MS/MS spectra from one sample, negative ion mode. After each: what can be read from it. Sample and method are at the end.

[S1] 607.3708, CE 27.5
strong (>30%): 59.0139 [C2H3O2-] 487.3275 [C26H47O8- (C4H8O4 lost)] 61.9884
medium (5-30%): 71.0139 [C3H3O2-] 113.0245 [C5H5O3-] 85.0297 [C4H5O2-] 101.0247 [C4H5O3-] 505.3388 [C26H49O9- (C4H6O3 lost)] 78.9592 299.0215 371.2227 152.9956 89.0247 [C3H5O3-] 125.0246 [C6H5O3-] 96.9603 271.0248 73.0295 [C3H5O2-] 285.0403
Ion formula C30H55O12-; adduct and structure open.

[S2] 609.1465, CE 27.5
strong (>30%): 609.1463 [C27H29O16- precursor] 369.0619 [C19H13O8-] 489.1039 [C23H21O12- (C4H8O4 lost)] 399.0724 [C20H15O9-]
medium (5-30%): 519.1113 339.0510 [C18H11O7-] 133.0299 298.0480 [C16H10O6-•] 313.0714 [C17H13O6-] 312.0632 311.0564 [C17H11O6-] 429.0822 [C21H17O10- (C6H12O6 lost)] 341.0667 [C18H13O7-] 327.0502 381.0610 411.0742
weak (<5%): 353.0669 297.0410
Tentative: Luteolin 6-C-glucoside 8-C-arabinoside (C27H30O16, [M-H]-), O=c1cc(-c2ccc(O)c(O)c2)oc2c(C3OC(CO)C(O)C(O)C3O)c(O)c(C3OC(CO)C(O)C(O)C3O)c(O)c12, or a close isomer. Compound class: Phenylpropanoids and polyketides / Flavonoids.

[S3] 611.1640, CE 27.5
strong (>30%): 209.0457 [C10H9O5-] 239.0563 [C11H11O6-] 167.0351 [C8H7O4-] 371.0771 [C19H15O8-] 125.0246 [C6H5O3-] 269.0669 [C12H13O7-] 401.0879 [C20H17O9-]
medium (5-30%): 123.0455 [C7H7O2-] 491.1186 329.0892 [C14H17O9-] 611.1552 81.0347 [C5H5O-] 197.0458 [C9H9O5-] 179.0353 [C9H7O4-] 83.0139 [C4H3O2-] 137.0246 [C7H5O3-] 97.0295 [C5H5O2-] 431.0976
C27H31O16-; most likely C27H32O16 as [M-H]-. No structure assigned.

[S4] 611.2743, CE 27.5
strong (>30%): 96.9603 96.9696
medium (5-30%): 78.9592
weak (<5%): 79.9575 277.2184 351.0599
No confident match or formula.

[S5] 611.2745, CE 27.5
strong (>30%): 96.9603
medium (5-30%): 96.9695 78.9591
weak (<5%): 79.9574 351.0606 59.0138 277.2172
No annotation.

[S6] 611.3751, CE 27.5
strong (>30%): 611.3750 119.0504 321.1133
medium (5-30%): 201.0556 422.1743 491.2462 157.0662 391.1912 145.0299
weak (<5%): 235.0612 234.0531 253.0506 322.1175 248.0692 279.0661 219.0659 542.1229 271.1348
Not annotated.

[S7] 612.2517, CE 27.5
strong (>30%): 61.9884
Formula only (level 4): ion C25H42NO16-; adduct uncertain.

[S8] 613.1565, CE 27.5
strong (>30%): 373.0932 [C19H17O8-] 327.0510 [C17H11O7-] 403.1036 [C20H19O9-] 447.0941 [C21H19O11- (C9H10O3 lost)] 209.0457 [C10H9O5-] 167.0350 [C8H7O4-]
medium (5-30%): 433.1136 [C21H21O10- (C9H8O4 lost)] 493.1349 [C23H25O12- (C7H4O2 lost)] 357.0620 [C18H13O8-] 135.0455 [C8H7O2-] 251.0565 [C12H11O6-] 123.0456 [C7H7O2-] 125.0247 [C6H5O3-] 109.0297 [C6H5O2-] 239.0565 [C11H11O6-] 179.0356 [C9H7O4-] 299.0564 [C16H11O6-] 83.0140 [C4H3O2-]
Ion formula probably C30H29O14-.

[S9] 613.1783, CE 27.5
strong (>30%): 373.0931 [C19H17O8-] 403.1038 [C20H19O9-] 327.0510 [C17H11O7-] 209.0458 [C10H9O5-] 447.0938 [C21H19O11- (C6H14O5 lost)] 167.0352 [C8H7O4-]
medium (5-30%): 433.1145 [C21H21O10- (C6H12O6 lost)] 493.1359 [C23H25O12- (C4H8O4 lost)] 251.0561 [C12H11O6-] 239.0563 [C11H11O6-] 135.0454 [C8H7O2-] 123.0455 [C7H7O2-] 125.0247 [C6H5O3-] 357.0626 [C18H13O8-] 109.0297 [C6H5O2-] 475.1280 179.0347 [C9H7O4-] 221.0460 [C11H9O5-]
C27H33O16-; most likely C27H34O16 as [M-H]-. No structure assigned.
Candidates for C27H34O16 [M-H]-, with the chance of each: 0.15 O=C(CCc1ccc(O)c(O)c1)c1c(O)c(C2OC(CO)C(O)C(O)C2O)c(O)c(C2OC(CO)C(O)C(O)C2O)c1O (in silico) | 0.06 OCC1OC(c2c(O)c3c(c(C4OC(CO)C(O)C(O)C4O)c2O)OC(c2ccc(O)c(O)c2)C(O)C3)C(O)C(O)C1O | 0.79 other

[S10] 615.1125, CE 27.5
strong (>30%): 327.0513 [C17H11O7-] 579.1360 [C26H27O15- (HCl lost)] 357.0619 [C18H13O8-]
medium (5-30%): 61.9884 299.0564 [C16H11O6-] 297.0409 [C16H9O6-] 133.0298 [C8H5O2-] 285.0410 [C15H9O6-] 298.0478 284.0325 580.1382
weak (<5%): 328.0533 96.9601 369.0617 85.0295 175.0401 135.0454 163.0405
Ion formula C26H28ClO15-; adduct and structure open. Likely class: Flavonoids.

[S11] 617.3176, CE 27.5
strong (>30%): 171.1028 [C9H15O3-] 209.1183 [C12H17O3-]
medium (5-30%): 227.1290 [C12H19O4-] 253.0929 [C9H17O8-]
weak (<5%): 413.1247 59.0139 [C2H3O2-] 210.1218 71.0139 83.0504 163.1131 235.0827 89.0245 172.1061 101.0245 397.0930 165.1287
C30H49O13-; most likely C30H50O13 as [M-H]-. No structure assigned. Likely class: Fatty Acyls.

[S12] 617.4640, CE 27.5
strong (>30%): 59.0139 [C2H3O2-] 331.2492 [C18H35O5-] 617.4634 [C34H65O9- precursor] 303.2180 [C16H31O5-]
medium (5-30%): 101.0609 [C5H9O2-] 285.2072 [C16H29O4-] 185.1548 [C11H21O2-] 313.2387 [C18H33O4-] 345.2284 [C18H33O6-] 213.1863 [C13H25O2-] 599.4537 [C34H63O8- (H2O lost)] 155.1443 [C10H19O-] 183.1756 [C12H23O-] 71.0503 [C4H7O-] 223.2066 [C15H27O-]
weak (<5%): 373.2598 [C20H37O6-] 332.2534 243.1970
C34H65O9-; most likely C34H66O9 as [M-H]-. No structure assigned. Likely class: Fatty Acyls.

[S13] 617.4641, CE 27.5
strong (>30%): 59.0139 [C2H3O2-] 331.2493 [C18H35O5-] 303.2180 [C16H31O5-]
medium (5-30%): 617.4638 [C34H65O9- precursor] 285.2074 [C16H29O4-] 101.0610 [C5H9O2-] 213.1863 [C13H25O2-] 345.2280 [C18H33O6-] 599.4541 [C34H63O8- (H2O lost)] 185.1550 [C11H21O2-] 313.2394 [C18H33O4-] 183.1756 [C12H23O-]
weak (<5%): 155.1443 [C10H19O-] 71.0503 [C4H7O-] 332.2536 271.2288 223.2074 57.0346
C34H65O9-; most likely C34H66O9 as [M-H]-. No structure assigned. Likely class: Fatty Acyls.

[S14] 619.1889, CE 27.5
strong (>30%): 293.1034 [C15H17O6-] 323.1138 [C16H19O7-]
medium (5-30%): 353.1249 [C17H21O8-] 413.1456 [C19H25O10-] 251.0927 [C13H15O5-] 167.0351 [C8H7O4-] 209.0820 [C11H13O4-] 59.0139 [C2H3O2-] 125.0609 [C7H9O2-] 165.0924 [C10H13O2-] 263.0927 [C14H15O5-] 125.0246 [C6H5O3-] 209.0461 [C10H9O5-] 85.0295 [C4H5O2-] 139.0401 [C7H7O3-] 281.1039 [C14H17O6-] 83.0140 [C4H3O2-] 123.0454 [C7H7O2-]
C26H35O17-; most likely C26H36O17 as [M-H]-. No structure assigned. Likely class: Organooxygen compounds.

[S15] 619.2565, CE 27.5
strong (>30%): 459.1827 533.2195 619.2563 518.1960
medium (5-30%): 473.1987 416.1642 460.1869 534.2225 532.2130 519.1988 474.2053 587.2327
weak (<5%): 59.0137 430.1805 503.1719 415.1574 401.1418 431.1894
Unknown.

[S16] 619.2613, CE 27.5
strong (>30%): 59.0139 [C2H3O2-] 71.0139 [C3H3O2-] 89.0246 [C3H5O3-] 113.0247 [C5H5O3-] 515.2496 [C25H39O11- (C3H4O4 lost)]
medium (5-30%): 101.0245 [C4H5O3-] 533.2623 [C25H41O12- (C3H2O3 lost)] 119.0352 [C4H7O4-] 179.0566 [C6H11O6-] 85.0296 [C4H5O2-] 73.0295 [C3H5O2-] 161.0457 [C6H9O5-] 143.0352 [C6H7O4-]
weak (<5%): 95.0140 [C5H3O2-] 87.0086 516.2586 131.0354 57.0346
Ion formula C28H43O15-; adduct and structure open.

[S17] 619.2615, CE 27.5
strong (>30%): 59.0139 [C2H3O2-] 89.0246 [C3H5O3-] 71.0139 [C3H3O2-] 101.0246 [C4H5O3-]
medium (5-30%): 113.0247 [C5H5O3-] 73.0296 [C3H5O2-] 119.0352 [C4H7O4-] 96.9603 443.0989 179.0561 [C6H11O6-] 161.0459 [C6H9O5-] 85.0296 [C4H5O2-] 175.0249 [C6H7O6-] 83.0140 [C4H3O2-] 143.0356 [C6H7O4-]
weak (<5%): 149.0458 [C5H9O5-] 115.0039 [C4H3O4-] 131.0354 [C5H7O4-]
Ion formula C28H43O15-; adduct and structure open.

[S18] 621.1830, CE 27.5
strong (>30%): 267.0717 [C9H15O9-] 621.1820 [C29H33O15- precursor] 603.1722 [C29H31O14- (H2O lost)] 113.0246 [C5H5O3-] 591.1729 [C28H31O14- (CH2O lost)] 85.0295 [C4H5O2-] 353.1037 [C20H17O6-] 249.0618 [C9H13O8-] 417.1556 [C22H25O8-] 181.0509 [C9H9O4-] 71.0139 [C3H3O2-] 59.0139 [C2H3O2-]
medium (5-30%): 75.0088 [C2H3O3-] 166.0271 [C8H6O4-•] 99.0089 [C4H3O3-] 323.0927 [C19H15O5-] 87.0087 [C3H3O3-] 151.0035
C29H33O15-; most likely C29H34O15 as [M-H]-. No structure assigned.
Candidates for C29H34O15 [M-H]-, with the chance of each: 0.13 COc1cc(C2Oc3c(OC)cc(C=CC(=O)OCC(O)COC4OC(C(=O)O)C(O)C(O)C4O)cc3C2CO)ccc1O (in silico) | 0.87 other

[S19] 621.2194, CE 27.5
strong (>30%): 417.1559 [C22H25O8-] 181.0508 [C9H9O4-] 166.0273 [C8H6O4-•]
medium (5-30%): 59.0139 [C2H3O2-] 85.0296 [C4H5O2-] 151.0037 387.1091 [C20H19O8-] 71.0138 [C3H3O2-] 96.9603 137.0247 [C7H5O3-] 191.0204 [C6H7O7-] 418.1588 113.0246 [C5H5O3-] 101.0245 [C4H5O3-] 89.0246 [C3H5O3-] 561.2910 402.1321
weak (<5%): 125.0247 [C6H5O3-]
C30H37O14-; most likely C30H38O14 as [M-H]-. No structure assigned. Likely class: Lignan glycosides.
Candidates for C30H38O14 [M-H]-, with the chance of each: 0.26 COc1cc(C2OCC3C(c4cc(OC)c(OC5OC(COC(C)=O)C(O)C(O)C5O)c(OC)c4)OCC23)cc(OC)c1O | 0.74 other

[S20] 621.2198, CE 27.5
strong (>30%): 417.1557 [C22H25O8-] 181.0509 [C9H9O4-] 166.0273 [C8H6O4-•]
medium (5-30%): 151.0039 387.1085 [C20H19O8-] 59.0139 [C2H3O2-] 418.1601 137.0248 [C7H5O3-] 85.0296 [C4H5O2-] 402.1332 71.0139 [C3H3O2-]
weak (<5%): 113.0247 [C5H5O3-] 167.0340 89.0246 [C3H5O3-] 96.9602 151.0402 267.0720 182.0542
C30H37O14-; most likely C30H38O14 as [M-H]-. No structure assigned. Likely class: Lignan glycosides.
Candidates for C30H38O14 [M-H]-, with the chance of each: 0.26 COc1cc(C2OCC3C(c4cc(OC)c(OC5OC(COC(C)=O)C(O)C(O)C5O)c(OC)c4)OCC23)cc(OC)c1O | 0.74 other

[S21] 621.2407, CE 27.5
strong (>30%): 415.1978 [C20H31O9-] 59.0139 [C2H3O2-] 73.0296 [C3H5O2-] 85.0296 [C4H5O2-] 101.0245 [C4H5O3-] 71.0139 [C3H3O2-]
medium (5-30%): 116.9286 96.9602 113.0248 [C5H5O3-] 89.0245 [C3H5O3-] 83.0140 [C4H3O2-] 191.0198 [C6H7O7-] 98.9560 161.0456 [C6H9O5-] 416.2015 193.1229 [C12H17O2-] 119.0353 [C4H7O4-]
weak (<5%): 57.0344 [C3H5O-]
Ion formula C27H41O16-; adduct and structure open.

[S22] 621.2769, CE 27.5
strong (>30%): 59.0139 [C2H3O2-] 517.2654 [C25H41O11- (C3H4O4 lost)] 71.0139 [C3H3O2-] 535.2759 [C25H43O12- (C3H2O3 lost)]
medium (5-30%): 101.0246 [C4H5O3-] 85.0295 [C4H5O2-] 113.0246 [C5H5O3-] 73.0295 [C3H5O2-] 89.0246 [C3H5O3-] 518.2669 161.0457 [C6H9O5-] 83.0140 [C4H3O2-] 415.1988 [C20H31O9-] 99.0088 [C4H3O3-] 95.0141 [C5H3O2-] 96.9602
weak (<5%): 483.2218 87.0089 [C3H3O3-]
C28H45O15-; most likely C28H46O15 as [M-H]-. No structure assigned.

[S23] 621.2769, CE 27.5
strong (>30%): 59.0139 [C2H3O2-] 71.0139 [C3H3O2-] 517.2662 [C25H41O11- (C3H4O4 lost)] 113.0246 [C5H5O3-] 89.0246 [C3H5O3-]
medium (5-30%): 101.0246 [C4H5O3-] 73.0296 [C3H5O2-] 535.2769 [C25H43O12- (C3H2O3 lost)] 85.0296 [C4H5O2-] 119.0352 [C4H7O4-] 179.0559 [C6H11O6-] 161.0459 [C6H9O5-] 577.2847 83.0139 [C4H3O2-] 96.9602
weak (<5%): 143.0352 [C6H7O4-] 70.9104 58.0059
Ion formula C28H45O15-; adduct and structure open.

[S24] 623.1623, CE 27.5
strong (>30%): 315.0512 [C16H11O7-] 623.1623 [C28H31O16- precursor] 271.0250 299.0199 300.0276 [C15H8O7-•] 314.0436 [C16H10O7-•]
medium (5-30%): 243.0301 [C13H7O5-] 389.1610 255.0301 473.1093 285.0412 [C15H9O6-] 316.0540 272.0311
weak (<5%): 199.0400 [C12H7O3-] 151.0042 227.0352 [C13H7O4-] 329.0661 190.0634
Level 2: isorhamnetin-3-O-rutinoside | C28H32O16 | [M-H]- | COc1cc(-c2oc3cc(O)cc(O)c3c(=O)c2OC2OC(COC3OC(C)C(O)C(O)C3O)C(O)C(O)C2O)ccc1O The isomer COc1cc(-c2oc3cc(O)cc(O)c3c(=O)c2OCC2OC(OC3OC(C)C(O)C(O)C3O)C(O)C(O)C2O)ccc1O fits about as well. (Phenylpropanoids and polyketides > Flavonoids).

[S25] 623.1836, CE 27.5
strong (>30%): 251.0563 [C12H11O6-] 281.0669 [C13H13O7-] 209.0457 [C10H9O5-]
medium (5-30%): 167.0351 [C8H7O4-] 311.0779 [C14H15O8-] 239.0564 [C11H11O6-] 123.0454 [C7H7O2-] 371.0985 [C16H19O10-] 221.0456 [C11H9O5-] 83.0139 [C4H3O2-] 125.0247 [C6H5O3-] 137.0610 [C8H9O2-] 623.1837 [C25H35O18- precursor] 81.0346 [C5H5O-] 139.0402 [C7H7O3-] 179.0352 [C9H7O4-] 263.0561 [C13H11O6-] 503.1422 [C21H27O14- (C4H8O4 lost)]
Ion formula C25H35O18-; adduct and structure open.

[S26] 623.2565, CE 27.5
strong (>30%): 623.2564 [C27H43O16- precursor]
medium (5-30%): 59.0139 [C2H3O2-] 71.0139 [C3H3O2-] 85.0296 [C4H5O2-] 113.0246 [C5H5O3-] 89.0245 [C3H5O3-] 75.0089 [C2H3O3-] 249.0617 [C9H13O8-] 101.0245 [C4H5O3-] 99.0090 [C4H3O3-] 87.0089 [C3H3O3-]
weak (<5%): 225.1137 [C12H17O4-] 267.0721 [C9H15O9-] 95.0141 [C5H3O2-] 72.9932 [C2HO3-] 207.1023 [C12H15O3-] 119.0352 [C4H7O4-] 605.2468 [C27H41O15- (H2O lost)]
Ion formula C27H43O16-; adduct and structure open.

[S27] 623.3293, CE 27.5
strong (>30%): 623.3286 [C29H51O14- precursor] 373.2598 [C20H37O6-]
medium (5-30%): 309.0407 [C17H9O6-] 429.0831 85.0296 [C4H5O2-] 327.0513 [C17H11O7-] 59.0139 [C2H3O2-] 71.0139 [C3H3O2-] 113.0246 [C5H5O3-] 75.0088 [C2H3O3-] 249.0619 [C9H13O8-] 447.0938 61.9884 99.0090 [C4H3O3-] 171.1027 [C9H15O3-] 133.0296 [C8H5O2-]
weak (<5%): 72.9931 [C2HO3-] 57.0345 [C3H5O-]
Ion formula C29H51O14-; adduct and structure open.

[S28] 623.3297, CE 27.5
strong (>30%): 623.3283 [C29H51O14- precursor] 373.2595 [C20H37O6-]
medium (5-30%): 85.0296 [C4H5O2-] 59.0138 [C2H3O2-] 113.0246 [C5H5O3-] 75.0087 [C2H3O3-] 71.0139 [C3H3O2-] 96.9602 98.9560 249.0616 [C9H13O8-] 215.1293 [C11H19O4-] 99.0090 [C4H3O3-]
weak (<5%): 579.3411 [C28H51O12- (CO2 lost)] 343.2478 285.0398 72.9931 [C2HO3-] 57.0345 [C3H5O-] 87.0090 [C3H3O3-]
Ion formula C29H51O14-; adduct and structure open.

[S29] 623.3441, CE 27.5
strong (>30%): 623.3441 [C33H51O11- precursor] 387.2544 [C24H35O4-] 405.2646 [C24H37O5-]
medium (5-30%): 71.0139 [C3H3O2-] 369.2434 [C24H33O3-] 59.0139 [C2H3O2-] 235.0824 [C9H15O7-] 101.0245 [C4H5O3-] 359.2596 [C23H35O3-] 89.0245 [C3H5O3-] 87.0090 [C3H3O3-] 343.2645 [C23H35O2-] 85.0298 [C4H5O2-] 325.2540 [C23H33O-] 113.0247 [C5H5O3-] 388.2571 406.2704 341.2493 [C23H33O2-]
Level 4: C33H52O11 | [M-H]-.

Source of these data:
Organism listed for the study: Rhynchosia volubilis
Instrument: Q Exactive
Study: Reference metabolome of Rhynchosia volubilis, several tissues, redundant spectra removed
